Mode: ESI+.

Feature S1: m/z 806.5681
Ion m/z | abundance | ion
184.0719 | 100 | C5H15NO4P+
806.5709 | 30 | C46H81NO8P+ (precursor)
804.5558 | 9 | 
185.0768 | 5 | 
124.9987 | 4 | C2H6O4P+
146.9771 | 3 | 
Annotation: Ion C46H81NO8P+, likely [M+H]+ of C46H80NO8P; structure open. RT = 657 s

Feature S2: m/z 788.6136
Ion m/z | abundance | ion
184.0719 | 100 | C5H15NO4P+
788.6124 | 13 | C44H87NO8P+ (precursor)
786.6005 | 12 | 
605.5480 | 8 | C39H73O4+ (loss of C5H14NO4P)
185.0753 | 5 | 
647.5002 | 5 | C36H72O7P+ (loss of C8H15NO)
164.0072 | 4 | 
606.5558 | 4 | 
Annotation: Level 3: PC 36:1 | C44H86NO8P | [M+H]+. Only the total of carbons and double bonds is known. RT = 667 s

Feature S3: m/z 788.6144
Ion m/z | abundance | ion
184.0719 | 100 | C5H15NO4P+
788.6141 | 22 | C44H87NO8P+ (precursor)
786.6010 | 14 | 
784.5748 | 7 | 
185.0740 | 7 | 
785.5816 | 5 | 
605.5496 | 4 | 
186.0764 | 3 | 
Annotation: [M+H]+ of PC 36:1, C44H86NO8P (rule-based lipid annotation). RT = 696 s

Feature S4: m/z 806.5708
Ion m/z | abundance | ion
184.0719 | 100 | C5H15NO4P+
806.5695 | 47 | C46H81NO8P+ (precursor)
264.2701 | 5 | C18H34N+
185.0754 | 4 | 
366.1435 | 4 | 
659.8557 | 4 | 
658.3422 | 4 | 
804.5306 | 3 | 
265.9882 | 3 | 
283.9907 | 3 | 
661.3506 | 3 | 
Annotation: Fragments are those of a phosphatidylcholine. Mass fits PC 38:6, C46H80NO8P, as [M+H]+. RT = 599 s

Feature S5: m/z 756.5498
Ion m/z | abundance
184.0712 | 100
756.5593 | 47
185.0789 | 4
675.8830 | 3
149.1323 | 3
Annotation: Level 3: PC 34:3 | C42H78NO8P | [M+H]+. RT = 517 s

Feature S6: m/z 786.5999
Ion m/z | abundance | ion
184.0715 | 100 | C5H15NO4P+
786.6010 | 19 | C44H85NO8P+ (precursor)
605.5479 | 13 | C39H73O4+ (loss of C5H12NO4P)
649.5146 | 9 | 
185.0759 | 9 | 
603.5354 | 5 | C39H71O4+ (loss of C5H14NO4P)
86.0945 | 4 | 
783.5676 | 3 | 
Annotation: Fragments are those of a phosphatidylcholine. Mass fits PC 36:2, C44H84NO8P, as [M+H]+. RT = 613 s

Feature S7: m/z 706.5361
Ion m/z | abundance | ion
184.0715 | 100 | C5H15NO4P+
706.5382 | 21 | C38H77NO8P+ (precursor)
563.5035 | 15 | C36H67O4+ (loss of C2H10NO4P)
703.5685 | 10 | 
185.0749 | 9 | 
704.5683 | 5 | 
704.5242 | 4 | 
564.5027 | 4 | 
Annotation: Level 3: PC 30:0 | C38H76NO8P | [M+H]+. Sum composition; the individual chains are not resolved. RT = 724 s

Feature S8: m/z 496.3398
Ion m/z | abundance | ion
496.3385 | 100 | C24H51NO7P+ (precursor)
184.0716 | 26 | C5H15NO4P+
278.1347 | 15 | 
104.1057 | 15 | C5H14NO+
405.1605 | 15 | 
280.0226 | 12 | 
392.9837 | 12 | 
464.2573 | 12 | 
494.2446 | 12 | 
80.9463 | 11 | 
371.7371 | 11 | 
378.6838 | 11 | 
394.9857 | 11 | 
494.7789 | 10 | 
124.9976 | 10 | 
187.1138 | 9 | 
219.1392 | 9 | C14H19O2+
423.0862 | 9 | 
407.0632 | 9 | 
478.3344 | 9 | 
202.9846 | 9 | 
393.9605 | 9 | 
478.2384 | 9 | 
312.0502 | 9 | 
362.2565 | 9 | 
477.3340 | 9 | 
455.2175 | 8 | 
463.9333 | 8 | 
481.3502 | 8 | 
279.0453 | 8 | 
478.7379 | 8 | 
447.1604 | 8 | 
451.2333 | 8 | 
318.7711 | 7 | 
414.1704 | 7 | 
448.8806 | 7 | 
Annotation: Level 3: LPC 16:0 | C24H50NO7P | [M+H]+. RT = 507 s

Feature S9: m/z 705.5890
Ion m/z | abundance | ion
184.0719 | 100 | C5H15NO4P+
705.5896 | 36 | C39H82N2O6P+ (precursor)
703.5741 | 25 | 
185.0750 | 6 | 
124.9986 | 4 | 
Annotation: Level 3: SM 34:0;O2 | C39H81N2O6P | [M+H]+. Only the total of carbons and double bonds is known. RT = 645 s

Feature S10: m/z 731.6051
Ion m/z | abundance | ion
184.0718 | 100 | C5H15NO4P+
731.6080 | 19 | C41H84N2O6P+ (precursor)
185.0742 | 5 | 
589.5185 | 4 | 
Annotation: Fragments are those of a sphingomyelin. Mass fits SM 36:1;O2, C41H83N2O6P, as [M+H]+. RT = 749 s

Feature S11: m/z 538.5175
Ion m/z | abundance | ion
264.2676 | 100 | C18H34N+
520.5079 | 69 | C34H66NO2+ (loss of H2O)
521.5115 | 23 | 
265.2689 | 19 | 
282.2780 | 14 | C18H36NO+
252.2675 | 13 | C17H34N+
502.4955 | 7 | C34H64NO+ (loss of 2 H2O)
283.2836 | 6 | 
522.5208 | 5 | 
Annotation: Level 3: Cer 18:1;O2/16:0 | C34H67NO3 | [M+H]+. Double-bond positions are not determined. RT = 782 s

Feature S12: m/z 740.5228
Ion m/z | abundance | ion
184.0714 | 100 | 
599.5055 | 68 | C39H67O4+ (loss of C2H8NO4P)
740.5171 | 45 | C41H75NO8P+ (precursor)
738.5040 | 39 | 
600.5081 | 28 | 
313.2716 | 21 | C19H37O3+
164.0088 | 12 | 
146.9805 | 10 | 
185.0748 | 9 | 
603.5397 | 9 | 
695.4647 | 9 | C39H68O8P+ (loss of C2H7N)
120.9643 | 7 | 
575.4937 | 6 | 
239.2352 | 6 | C16H31O+
264.2647 | 5 | 
252.2693 | 5 | C17H34N+
269.2267 | 5 | C20H29+
597.4916 | 4 | 
696.4663 | 4 | 
546.5280 | 4 | 
564.5150 | 4 | 
598.4772 | 4 | 
283.2816 | 4 | 
601.5200 | 3 | 
133.0963 | 3 | 
204.1821 | 3 | 
314.2763 | 3 | 
602.5201 | 3 | 
147.1173 | 3 | 
454.2957 | 3 | 
Annotation: Composition C41H75NO8P+; not identified further. Class: Glycerophospholipids. RT = 670 s

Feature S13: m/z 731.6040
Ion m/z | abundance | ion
184.0717 | 100 | C5H15NO4P+
731.6118 | 13 | C41H84N2O6P+ (precursor)
185.0763 | 5 | 
728.5082 | 3 | 
Annotation: Level 3: SM 36:1;O2 | C41H83N2O6P | [M+H]+. Sum composition; the individual chains are not resolved. RT = 781 s

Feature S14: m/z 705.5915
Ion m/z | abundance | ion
184.0722 | 100 | C5H15NO4P+
705.5934 | 24 | C39H82N2O6P+ (precursor)
703.5745 | 13 | 
185.0749 | 5 | 
124.9975 | 3 | 
Annotation: SM 34:0;O2, C39H81N2O6P, [M+H]+; sphingomyelin by its class-specific fragments. Sum composition; the individual chains are not resolved. RT = 678 s

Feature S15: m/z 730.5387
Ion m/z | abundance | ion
184.0718 | 100 | C5H15NO4P+
730.5397 | 20 | C40H77NO8P+ (precursor)
Annotation: Lipid: PC 32:2 (C40H76NO8P, [M+H]+). RT = 616 s

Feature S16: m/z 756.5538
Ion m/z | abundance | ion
184.0714 | 100 | C5H15NO4P+
756.5573 | 32 | C42H79NO8P+ (precursor)
185.0744 | 6 | 
124.9976 | 3 | 
Annotation: Lipid: PC 34:3 (C42H78NO8P, [M+H]+). Sum composition; the individual chains are not resolved. RT = 550 s

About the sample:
Acquired on: maXis
Study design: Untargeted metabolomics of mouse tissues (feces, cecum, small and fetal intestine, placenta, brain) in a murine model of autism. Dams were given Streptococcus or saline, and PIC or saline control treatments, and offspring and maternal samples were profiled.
Run type: blank
Data set: CalTech murine model autism study
Tags: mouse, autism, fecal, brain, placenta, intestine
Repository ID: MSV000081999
